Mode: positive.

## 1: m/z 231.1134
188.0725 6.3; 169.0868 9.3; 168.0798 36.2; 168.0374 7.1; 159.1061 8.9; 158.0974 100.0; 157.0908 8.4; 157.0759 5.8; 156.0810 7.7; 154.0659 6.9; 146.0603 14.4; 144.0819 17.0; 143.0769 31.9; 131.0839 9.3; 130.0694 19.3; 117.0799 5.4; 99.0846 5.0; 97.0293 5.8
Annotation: Neutral formula C13H14N2O2 ([M+H]+); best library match Tetrahydroharman-3-carboxylic acid, SMILES CC1NC(C(=O)O)Cc2c1[nH]c1ccccc21. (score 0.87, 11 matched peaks). RT 111 s.
Annotated peaks: 188.0725 = C11H10NO2+ loss of C2H5N; 168.0798 = C12H10N+ loss of CH5NO2; 158.0974 = C11H12N+ loss of C2H3NO2; 156.0810 = C11H10N+ loss of C2H5NO2; 154.0659 = C11H8N+ loss of C2H7NO2; 146.0603 = C9H8NO+ loss of C4H7NO; 144.0819 = C10H10N+ loss of C3H5NO2

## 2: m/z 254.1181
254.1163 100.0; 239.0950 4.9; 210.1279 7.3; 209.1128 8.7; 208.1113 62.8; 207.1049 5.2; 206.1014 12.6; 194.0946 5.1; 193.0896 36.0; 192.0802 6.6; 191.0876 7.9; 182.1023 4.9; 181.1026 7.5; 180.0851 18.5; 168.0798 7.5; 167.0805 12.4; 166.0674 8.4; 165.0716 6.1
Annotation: Likely formula C16H15NO2 ([M+H]+, ion C16H16NO2+). RT 125 s.
Annotated peaks: 254.1163 = precursor; 210.1279 = C15H16N+ loss of CO2; 208.1113 = C15H14N+ loss of CH2O2; 192.0802 = C14H10N+ loss of C2H6O2; 191.0876 = C15H11+ loss of CH5NO2; 181.1026 = C14H13+ loss of C2H3NO2; 168.0798 = C12H10N+ loss of C4H6O2; 166.0674 = C12H8N+ loss of C4H8O2; 165.0716 = C13H9+ loss of C3H7NO2

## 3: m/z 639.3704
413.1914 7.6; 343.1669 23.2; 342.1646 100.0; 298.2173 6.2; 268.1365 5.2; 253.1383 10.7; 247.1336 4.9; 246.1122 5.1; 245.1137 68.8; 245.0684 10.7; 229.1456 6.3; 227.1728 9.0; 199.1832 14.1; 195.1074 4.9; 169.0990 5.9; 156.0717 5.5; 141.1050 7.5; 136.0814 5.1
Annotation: Likely formula C30H50N6O9 ([M+H]+, ion C30H51N6O9+). Class: Polypeptides. RT 172 s.
Annotated peaks: 413.1914 = C19H29N2O8+; 298.2173 = C20H28NO+; 246.1122 = C14H16NO3+; 199.1832 = C11H23N2O+; 195.1074 = C5H15N4O4+; 169.0990 = C8H13N2O2+

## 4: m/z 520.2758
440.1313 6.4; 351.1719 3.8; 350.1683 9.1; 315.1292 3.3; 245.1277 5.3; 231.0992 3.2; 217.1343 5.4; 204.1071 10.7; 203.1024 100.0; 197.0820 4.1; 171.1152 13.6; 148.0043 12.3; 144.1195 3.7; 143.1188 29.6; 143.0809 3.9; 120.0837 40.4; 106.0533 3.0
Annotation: Likely formula C25H37N5O7 ([M+H]+, ion C25H38N5O7+). RT 173 s.
Annotated peaks: 217.1343 = C13H17N2O+; 203.1024 = C8H15N2O4+; 143.1188 = C7H15N2O+

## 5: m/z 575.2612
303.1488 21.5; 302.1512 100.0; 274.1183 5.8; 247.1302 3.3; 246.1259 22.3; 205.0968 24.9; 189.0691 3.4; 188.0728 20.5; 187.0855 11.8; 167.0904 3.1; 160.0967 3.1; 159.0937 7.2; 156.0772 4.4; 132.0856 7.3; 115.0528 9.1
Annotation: Composition C30H35N6O6+; not identified further. Class: Polypeptides. RT 232 s.
Annotated peaks: 205.0968 = C11H13N2O2+; 188.0728 = C11H10NO2+; 159.0937 = C10H11N2+; 156.0772 = C6H10N3O2+; 115.0528 = C9H7+

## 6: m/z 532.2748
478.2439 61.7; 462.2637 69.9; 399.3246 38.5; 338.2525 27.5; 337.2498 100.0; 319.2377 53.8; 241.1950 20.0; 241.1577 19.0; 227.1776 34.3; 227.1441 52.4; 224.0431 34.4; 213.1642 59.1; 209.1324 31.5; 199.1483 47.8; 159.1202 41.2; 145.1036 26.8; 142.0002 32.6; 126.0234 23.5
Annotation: Precursor ion composition C26H46NO6S2+; no structure assigned. RT 271 s.
Annotated peaks: 478.2439 = C26H40NO3S2+ loss of 3 H2O; 462.2637 = C26H40NO4S+ loss of H6O2S; 337.2498 = C24H33O+ loss of C2H13NO5S2; 241.1950 = C18H25+; 241.1577 = C17H21O+; 227.1776 = C17H23+; 227.1441 = C16H19O+; 224.0431 = C7H14NO3S2+; 213.1642 = C16H21+; 209.1324 = C16H17+; 199.1483 = C15H19+; 159.1202 = C9H19S+; 145.1036 = C8H17S+; 142.0002 = C2H8NO2S2+; 126.0234 = C2H8NO3S+

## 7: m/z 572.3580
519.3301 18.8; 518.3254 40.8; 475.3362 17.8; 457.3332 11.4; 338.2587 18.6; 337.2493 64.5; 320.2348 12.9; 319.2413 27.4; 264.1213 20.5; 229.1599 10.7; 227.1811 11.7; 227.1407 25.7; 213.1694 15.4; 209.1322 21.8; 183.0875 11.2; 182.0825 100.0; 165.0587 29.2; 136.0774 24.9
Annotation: Tentative: Tyr-CA (C33H49NO7, [M+H]+), CC(CCC(=O)NC(Cc1ccc(O)cc1)C(=O)O)C1CCC2C3C(O)CC4CC(O)CCC4(C)C3CC(O)C12C, or a close isomer. RT 286 s.
Annotated peaks: 518.3254 = C33H44NO4+ loss of 3 H2O; 337.2493 = C24H33O+; 319.2413 = C24H31+; 229.1599 = C16H21O+; 227.1811 = C17H23+; 209.1322 = C16H17+; 182.0825 = C9H12NO3+; 136.0774 = C8H10NO+

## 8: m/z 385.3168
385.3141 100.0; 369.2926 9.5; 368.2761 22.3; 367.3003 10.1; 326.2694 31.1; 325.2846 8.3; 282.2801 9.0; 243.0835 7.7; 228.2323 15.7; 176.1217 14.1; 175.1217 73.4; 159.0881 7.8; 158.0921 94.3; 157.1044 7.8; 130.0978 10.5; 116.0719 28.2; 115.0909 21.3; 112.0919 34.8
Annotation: Likely formula C20H40N4O3 ([M+H]+, ion C20H41N4O3+). RT 305 s.
Annotated peaks: 385.3141 = precursor; 326.2694 = C19H36NO3+ loss of CH5N3; 325.2846 = C19H37N2O2+ loss of CH4N2O; 282.2801 = C18H36NO+ loss of C2H5N3O2; 228.2323 = C14H30NO+ loss of C6H11N3O2; 175.1217 = C11H15N2+; 159.0881 = C5H11N4O2+; 158.0921 = C6H12N3O2+; 130.0978 = C5H12N3O+; 116.0719 = C5H10NO2+
Possible structures for C20H40N4O3 [M+H]+ (probability): 0.21 C14:0 N-Acyl Arginine, CCCCCCCCCCCCCC(=O)NC(CCCN=C(N)N)C(=O)O; 0.79 none of these

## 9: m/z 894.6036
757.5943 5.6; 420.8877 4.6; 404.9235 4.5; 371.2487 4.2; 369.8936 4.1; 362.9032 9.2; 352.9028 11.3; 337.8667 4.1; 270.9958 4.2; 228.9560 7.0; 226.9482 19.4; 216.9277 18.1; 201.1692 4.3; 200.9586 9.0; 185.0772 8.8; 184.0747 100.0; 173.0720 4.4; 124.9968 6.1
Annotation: The ion is best explained as C53H85NO8P+. RT 542 s.

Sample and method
Source given for the study: animalia
Acquired on: maXis
Preparation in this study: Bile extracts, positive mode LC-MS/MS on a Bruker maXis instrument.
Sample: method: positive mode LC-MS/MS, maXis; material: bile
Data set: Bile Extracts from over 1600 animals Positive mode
Keywords: Bile Acids, Animals, Bile Salts
